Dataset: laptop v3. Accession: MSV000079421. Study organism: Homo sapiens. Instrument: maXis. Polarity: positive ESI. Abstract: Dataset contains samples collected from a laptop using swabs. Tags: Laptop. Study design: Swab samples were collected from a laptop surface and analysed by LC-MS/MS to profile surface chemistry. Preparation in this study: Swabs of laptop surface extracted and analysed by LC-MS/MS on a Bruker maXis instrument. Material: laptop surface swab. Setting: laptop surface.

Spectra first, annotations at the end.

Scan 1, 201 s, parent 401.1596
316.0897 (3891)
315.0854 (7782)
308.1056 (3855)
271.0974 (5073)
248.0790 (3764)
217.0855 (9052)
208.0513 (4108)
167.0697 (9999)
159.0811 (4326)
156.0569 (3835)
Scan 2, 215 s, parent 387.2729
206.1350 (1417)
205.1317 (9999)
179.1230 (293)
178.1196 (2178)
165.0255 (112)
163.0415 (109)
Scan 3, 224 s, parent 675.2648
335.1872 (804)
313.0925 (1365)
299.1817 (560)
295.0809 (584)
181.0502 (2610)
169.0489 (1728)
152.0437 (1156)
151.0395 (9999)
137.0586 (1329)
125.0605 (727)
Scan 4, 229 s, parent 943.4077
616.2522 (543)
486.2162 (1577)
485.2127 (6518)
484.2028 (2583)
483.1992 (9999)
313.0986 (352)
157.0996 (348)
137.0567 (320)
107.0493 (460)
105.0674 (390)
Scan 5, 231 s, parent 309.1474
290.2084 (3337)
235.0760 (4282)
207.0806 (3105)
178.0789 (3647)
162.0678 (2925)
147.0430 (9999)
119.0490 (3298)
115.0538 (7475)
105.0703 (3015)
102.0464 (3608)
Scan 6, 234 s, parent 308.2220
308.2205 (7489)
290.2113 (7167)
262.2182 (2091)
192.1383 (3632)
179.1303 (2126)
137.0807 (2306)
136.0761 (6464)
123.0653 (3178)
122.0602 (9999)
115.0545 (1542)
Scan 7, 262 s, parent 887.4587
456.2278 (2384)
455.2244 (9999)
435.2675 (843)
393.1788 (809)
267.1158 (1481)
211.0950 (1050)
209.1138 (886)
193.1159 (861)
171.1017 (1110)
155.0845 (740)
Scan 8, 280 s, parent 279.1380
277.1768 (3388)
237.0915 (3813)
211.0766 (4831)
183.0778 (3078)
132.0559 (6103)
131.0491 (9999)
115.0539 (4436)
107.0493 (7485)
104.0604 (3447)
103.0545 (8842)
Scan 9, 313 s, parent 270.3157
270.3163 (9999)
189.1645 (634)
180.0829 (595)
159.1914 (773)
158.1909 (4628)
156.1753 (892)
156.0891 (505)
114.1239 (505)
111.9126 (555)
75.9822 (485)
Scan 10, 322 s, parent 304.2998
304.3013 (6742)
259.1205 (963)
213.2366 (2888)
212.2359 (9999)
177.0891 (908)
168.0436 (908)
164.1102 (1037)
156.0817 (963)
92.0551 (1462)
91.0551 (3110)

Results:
1 (401.1596): The ion is C22H25O7+.
Fragment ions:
- m/z 156.0569 C11H8O+•
- m/z 159.0811 C11H11O+
- m/z 167.0697 C9H11O3+
- m/z 208.0513 C14H8O2+•
- m/z 217.0855 C13H13O3+ loss of C9H12O4
- m/z 271.0974 C16H15O4+ loss of C6H10O3
- m/z 308.1056 C19H16O4+•
- m/z 315.0854 C17H15O6+ loss of C5H10O
Chance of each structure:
- syringaresinol, COc1cc(C2OCC3C(c4cc(OC)c(O)c(OC)c4)OCC23)cc(OC)c1O as [M+H-H2O]+ 0.30
- C=C1C(=C)C(c2cc(OC)c(O)c(OC)c2)OC1c1cc(OC)c(O)c(OC)c1 as [M+H]+ 0.05
- something else 0.65
2 (387.2729): The ion is C20H36N4NaO2+.
Fragment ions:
- m/z 178.1196 C9H17NNaO+
- m/z 205.1317 C10H18N2NaO+ loss of C10H18N2O
3 (675.2648): Likely formula C34H42O14 ([M+H]+, ion C34H43O14+). Likely class: Lignan glycosides.
Fragment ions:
- m/z 125.0605 C7H9O2+
- m/z 137.0586 C8H9O2+
- m/z 151.0395 C8H7O3+
- m/z 169.0489 C8H9O4+
- m/z 181.0502 C9H9O4+
- m/z 295.0809 C14H15O7+
- m/z 313.0925 C14H17O8+
- m/z 335.1872 C19H27O5+
Chance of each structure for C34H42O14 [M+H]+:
- COc1cc(CC(CO)C(CO)Cc2ccc(OC3OC(COC(=O)c4ccc(O)c(OC)c4)C(O)C(O)C3O)c(OC)c2)ccc1O 0.42
- something else 0.58
4 (943.4077): No confident match or formula.
5 (309.1474): The ion is C20H21O3+.
Fragment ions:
- m/z 102.0464 C8H6+•
- m/z 105.0703 C8H9+
- m/z 115.0538 C9H7+ loss of C11H14O3
- m/z 119.0490 C8H7O+ loss of C12H14O2
- m/z 147.0430 C9H7O2+ loss of C11H14O
- m/z 162.0678 C10H10O2+•
- m/z 207.0806 C15H11O+ loss of C5H10O2
- m/z 235.0760 C16H11O2+ loss of C4H10O
6 (308.2220): Likely formula C18H29NO3 ([M+H]+, ion C18H30NO3+). Likely class: Pyridines and derivatives.
Fragment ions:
- m/z 115.0545 C9H7+ loss of C9H23NO3
- m/z 122.0602 C7H8NO+ loss of C11H22O2
- m/z 136.0761 C8H10NO+ loss of C10H20O2
- m/z 179.1303 C11H17NO+•
- m/z 192.1383 C12H18NO+ loss of C6H12O2
- m/z 290.2113 C18H28NO2+ loss of H2O
- m/z 308.2205 C18H30NO3+ precursor
7 (887.4587): Best ion formula, uncertain: C42H72NaO18+.
Fragment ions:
- m/z 155.0845 C12H11+
- m/z 171.1017 C9H15O3+
- m/z 209.1138 C10H18NaO3+
8 (279.1380): Best ion formula, uncertain: C19H19O2+.
Fragment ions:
- m/z 103.0545 C8H7+ loss of C11H12O2
- m/z 107.0493 C7H7O+ loss of C12H12O
- m/z 115.0539 C9H7+ loss of C10H12O2
- m/z 131.0491 C9H7O+ loss of C10H12O
- m/z 132.0559 C9H8O+•
- m/z 211.0766 C14H11O2+ loss of C5H8
- m/z 237.0915 C16H13O2+ loss of C3H6
9 (270.3157): The ion is C18H40N+. Likely class: Organonitrogen compounds.
Fragment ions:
- m/z 156.1753 C10H22N+ loss of C8H18
- m/z 158.1909 C10H24N+ loss of C8H16
- m/z 270.3163 C18H40N+ precursor
10 (304.2998): The ion is C21H38N+. Likely class: Benzene and substituted derivatives.
Fragment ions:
- m/z 91.0551 C7H7+
- m/z 212.2359 C14H30N+ loss of C7H8
- m/z 304.3013 C21H38N+ precursor
